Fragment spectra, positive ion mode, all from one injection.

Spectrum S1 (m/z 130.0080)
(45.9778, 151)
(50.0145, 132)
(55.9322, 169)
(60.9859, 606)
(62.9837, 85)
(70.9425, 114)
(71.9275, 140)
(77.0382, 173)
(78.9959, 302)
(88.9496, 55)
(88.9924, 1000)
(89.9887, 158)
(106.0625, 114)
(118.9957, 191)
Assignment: No annotation. tR 1712 s.

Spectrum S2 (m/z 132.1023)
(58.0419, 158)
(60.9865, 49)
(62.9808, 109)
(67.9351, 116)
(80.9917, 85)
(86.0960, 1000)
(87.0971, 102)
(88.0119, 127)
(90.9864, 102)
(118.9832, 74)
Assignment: Likely formula C6H13NO2 ([M+H]+, ion C6H14NO2+). Class: Carboxylic acids and derivatives. tR 1775 s.
Assigned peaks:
m/z 86.0960 C5H12N+
Candidates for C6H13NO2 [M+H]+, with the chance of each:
Leucine, CC(C)CC(N)C(=O)O: 34%
Isoleucine, CCC(C)C(N)C(=O)O: 6%
something else: 60%

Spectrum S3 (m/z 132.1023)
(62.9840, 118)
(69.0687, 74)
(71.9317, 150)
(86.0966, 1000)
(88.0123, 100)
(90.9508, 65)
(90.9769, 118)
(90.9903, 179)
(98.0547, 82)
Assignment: Likely formula C6H13NO2 ([M+H]+, ion C6H14NO2+). Class: Carboxylic acids and derivatives. tR 1785 s.
Assigned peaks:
m/z 86.0966 C5H12N+
Candidates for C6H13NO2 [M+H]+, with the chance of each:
Leucine, CC(C)CC(N)C(=O)O: 34%
Norleucine, CCCCC(N)C(=O)O: 7%
something else: 59%

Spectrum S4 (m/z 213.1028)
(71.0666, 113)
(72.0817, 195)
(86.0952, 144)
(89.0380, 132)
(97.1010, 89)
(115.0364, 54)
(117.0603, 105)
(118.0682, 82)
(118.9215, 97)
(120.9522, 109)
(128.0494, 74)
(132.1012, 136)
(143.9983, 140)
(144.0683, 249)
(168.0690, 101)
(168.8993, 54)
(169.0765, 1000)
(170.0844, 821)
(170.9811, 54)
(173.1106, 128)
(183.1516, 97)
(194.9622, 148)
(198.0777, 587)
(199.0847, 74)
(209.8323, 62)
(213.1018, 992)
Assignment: Likely formula C13H12N2O ([M+H]+, ion C13H13N2O+). tR 1720 s.
Assigned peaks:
m/z 89.0380 C7H5+
m/z 128.0494 C9H6N+
m/z 144.0683 C9H8N2+•
m/z 168.0690 C11H8N2+•
m/z 169.0765 C11H9N2+
m/z 170.0844 C11H10N2+•
m/z 213.1018 C13H13N2O+ (precursor)
Candidates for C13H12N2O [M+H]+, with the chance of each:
Harmine, COc1ccc2c(c1)[nH]c1c(C)nccc12: 34%
6-Methoxyharman, COc1ccc2[nH]c3c(C)nccc3c2c1: 17%
something else: 49%

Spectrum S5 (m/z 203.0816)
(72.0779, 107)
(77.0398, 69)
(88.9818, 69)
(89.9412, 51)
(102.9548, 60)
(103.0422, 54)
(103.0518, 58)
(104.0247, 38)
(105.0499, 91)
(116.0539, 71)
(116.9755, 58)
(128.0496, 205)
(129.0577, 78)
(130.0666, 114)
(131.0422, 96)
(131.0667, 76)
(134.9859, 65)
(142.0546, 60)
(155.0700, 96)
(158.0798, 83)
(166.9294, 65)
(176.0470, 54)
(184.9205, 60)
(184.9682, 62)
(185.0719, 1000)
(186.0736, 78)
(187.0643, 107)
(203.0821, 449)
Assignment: Likely formula C11H10N2O2 ([M+H]+, ion C11H11N2O2+). tR 1707 s.
Assigned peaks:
m/z 128.0496 C9H6N+
m/z 185.0719 C11H9N2O+
m/z 203.0821 C11H11N2O2+ (precursor)
Candidates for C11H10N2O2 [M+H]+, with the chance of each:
Vasicinone, O=c1c2ccccc2nc2n1CCC2O: 25%
something else: 75%

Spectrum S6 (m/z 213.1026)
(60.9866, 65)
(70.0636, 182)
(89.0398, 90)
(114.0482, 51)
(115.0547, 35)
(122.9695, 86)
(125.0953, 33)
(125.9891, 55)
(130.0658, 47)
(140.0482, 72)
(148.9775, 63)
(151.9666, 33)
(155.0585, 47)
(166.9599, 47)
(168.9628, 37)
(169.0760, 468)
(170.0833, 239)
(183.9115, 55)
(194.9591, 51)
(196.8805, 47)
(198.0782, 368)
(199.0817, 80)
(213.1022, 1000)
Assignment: Likely formula C13H12N2O ([M+H]+, ion C13H13N2O+). tR 1694 s.
Assigned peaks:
m/z 115.0547 C9H7+
m/z 130.0658 C9H8N+
m/z 169.0760 C11H9N2+
m/z 170.0833 C11H10N2+•
m/z 198.0782 C12H10N2O+•
m/z 213.1022 C13H13N2O+ (precursor)
Candidates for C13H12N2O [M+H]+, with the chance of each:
Harmine, COc1ccc2c(c1)[nH]c1c(C)nccc12: 43%
6-Methoxyharman, COc1ccc2[nH]c3c(C)nccc3c2c1: 22%
something else: 35%

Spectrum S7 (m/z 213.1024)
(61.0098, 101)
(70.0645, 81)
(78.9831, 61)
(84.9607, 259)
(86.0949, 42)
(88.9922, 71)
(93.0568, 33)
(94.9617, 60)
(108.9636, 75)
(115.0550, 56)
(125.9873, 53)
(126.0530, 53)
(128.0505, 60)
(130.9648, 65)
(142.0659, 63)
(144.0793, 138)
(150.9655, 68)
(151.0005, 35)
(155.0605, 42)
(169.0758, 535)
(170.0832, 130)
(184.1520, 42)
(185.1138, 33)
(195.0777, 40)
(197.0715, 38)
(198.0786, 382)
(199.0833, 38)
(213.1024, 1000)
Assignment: Likely formula C13H12N2O ([M+H]+, ion C13H13N2O+). tR 1717 s.
Assigned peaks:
m/z 70.0645 C4H8N+
m/z 115.0550 C9H7+
m/z 128.0505 C9H6N+
m/z 142.0659 C10H8N+
m/z 155.0605 C10H7N2+
m/z 169.0758 C11H9N2+
m/z 170.0832 C11H10N2+•
m/z 197.0715 C12H9N2O+
m/z 198.0786 C12H10N2O+•
m/z 213.1024 C13H13N2O+ (precursor)
Candidates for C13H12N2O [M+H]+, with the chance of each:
Harmine, COc1ccc2c(c1)[nH]c1c(C)nccc12: 34%
7-methoxy-1-methyl-2H-pyrido[3,4-b]indole, COc1ccc2c3cc[nH]c(C)c-3nc2c1: 24%
6-Methoxyharman, COc1ccc2[nH]c3c(C)nccc3c2c1: 14%
something else: 28%

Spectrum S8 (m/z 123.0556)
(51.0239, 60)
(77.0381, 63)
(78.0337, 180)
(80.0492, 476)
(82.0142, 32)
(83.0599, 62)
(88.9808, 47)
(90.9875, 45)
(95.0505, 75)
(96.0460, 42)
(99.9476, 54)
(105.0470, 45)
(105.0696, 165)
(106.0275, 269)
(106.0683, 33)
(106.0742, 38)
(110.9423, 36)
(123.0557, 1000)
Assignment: Likely formula C6H6N2O ([M+H]+, ion C6H7N2O+). tR 1713 s.
Assigned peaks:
m/z 51.0239 C4H3+
m/z 78.0337 C5H4N+
m/z 80.0492 C5H6N+
m/z 123.0557 C6H7N2O+ (precursor)
Candidates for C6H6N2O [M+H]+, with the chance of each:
Nicotinamide, NC(=O)c1cccnc1: 34%
Isonicotinamide, NC(=O)c1ccncc1: 5%
4H-pyrrolo[1,2-e][1,2,5]oxadiazine, C1=NOc2cccn2C1: 4%
something else: 57%

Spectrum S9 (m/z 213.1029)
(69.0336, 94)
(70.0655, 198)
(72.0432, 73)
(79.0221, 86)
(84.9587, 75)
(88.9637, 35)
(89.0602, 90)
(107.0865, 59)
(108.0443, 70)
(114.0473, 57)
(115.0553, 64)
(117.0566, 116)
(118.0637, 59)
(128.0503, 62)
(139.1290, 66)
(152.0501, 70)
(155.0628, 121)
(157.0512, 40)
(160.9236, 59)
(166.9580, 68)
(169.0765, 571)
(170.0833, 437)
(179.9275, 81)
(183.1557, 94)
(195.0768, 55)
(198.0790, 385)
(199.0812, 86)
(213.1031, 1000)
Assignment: Likely formula C13H12N2O ([M+H]+, ion C13H13N2O+). tR 1721 s.
Assigned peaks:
m/z 69.0336 C4H5O+
m/z 70.0655 C4H8N+
m/z 108.0443 C6H6NO+
m/z 114.0473 C9H6+•
m/z 117.0566 C8H7N+•
m/z 128.0503 C9H6N+
m/z 152.0501 C11H6N+
m/z 169.0765 C11H9N2+
m/z 170.0833 C11H10N2+•
m/z 198.0790 C12H10N2O+•
m/z 213.1031 C13H13N2O+ (precursor)
Candidates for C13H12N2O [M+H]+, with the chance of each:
6-Methoxyharman, COc1ccc2[nH]c3c(C)nccc3c2c1: 30%
Harmine, COc1ccc2c(c1)[nH]c1c(C)nccc12: 22%
7-methoxy-1-methyl-2H-pyrido[3,4-b]indole, COc1ccc2c3cc[nH]c(C)c-3nc2c1: 3%
something else: 45%

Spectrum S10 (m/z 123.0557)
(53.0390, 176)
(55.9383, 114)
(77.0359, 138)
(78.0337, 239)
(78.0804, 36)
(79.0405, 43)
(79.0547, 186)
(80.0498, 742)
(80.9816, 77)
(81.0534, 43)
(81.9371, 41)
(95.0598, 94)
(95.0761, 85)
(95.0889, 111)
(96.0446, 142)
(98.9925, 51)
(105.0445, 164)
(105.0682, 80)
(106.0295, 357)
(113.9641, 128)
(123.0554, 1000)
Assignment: Likely formula C6H6N2O ([M+H]+, ion C6H7N2O+). tR 1703 s.
Assigned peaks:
m/z 53.0390 C4H5+
m/z 78.0337 C5H4N+
m/z 80.0498 C5H6N+
m/z 95.0598 C5H7N2+
m/z 96.0446 C5H6NO+
m/z 105.0445 C6H5N2+
m/z 106.0295 C6H4NO+
m/z 123.0554 C6H7N2O+ (precursor)
Candidates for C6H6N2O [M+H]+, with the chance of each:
Nicotinamide, NC(=O)c1cccnc1: 43%
something else: 57%

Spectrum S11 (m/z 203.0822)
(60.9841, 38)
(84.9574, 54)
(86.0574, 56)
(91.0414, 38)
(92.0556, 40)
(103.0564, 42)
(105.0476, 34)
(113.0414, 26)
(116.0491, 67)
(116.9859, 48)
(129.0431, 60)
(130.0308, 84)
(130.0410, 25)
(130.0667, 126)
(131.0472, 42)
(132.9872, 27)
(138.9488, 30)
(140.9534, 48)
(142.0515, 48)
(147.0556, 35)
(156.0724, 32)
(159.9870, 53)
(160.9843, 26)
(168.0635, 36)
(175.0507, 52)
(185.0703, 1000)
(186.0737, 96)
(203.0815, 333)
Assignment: Likely formula C11H10N2O2 ([M+H]+, ion C11H11N2O2+). tR 1733 s.
Assigned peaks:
m/z 116.0491 C8H6N+
m/z 175.0507 C9H7N2O2+
m/z 185.0703 C11H9N2O+
m/z 203.0815 C11H11N2O2+ (precursor)
Candidates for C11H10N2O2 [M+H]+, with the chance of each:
Vasicinone, O=c1c2ccccc2nc2n1CCC2O: 25%
something else: 75%

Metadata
Source: Pseudomonas aeruginosa
MS platform: timsTOF Pro
Study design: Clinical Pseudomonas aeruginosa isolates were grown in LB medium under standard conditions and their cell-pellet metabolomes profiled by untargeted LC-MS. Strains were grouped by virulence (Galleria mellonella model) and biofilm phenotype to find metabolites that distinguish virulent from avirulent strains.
Extract: methanol
Material: bacterial cell pellet
Time: grown to OD600 about 2
Method: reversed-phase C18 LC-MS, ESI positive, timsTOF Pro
Medium: LB medium
Strain: isolate F2030
Title: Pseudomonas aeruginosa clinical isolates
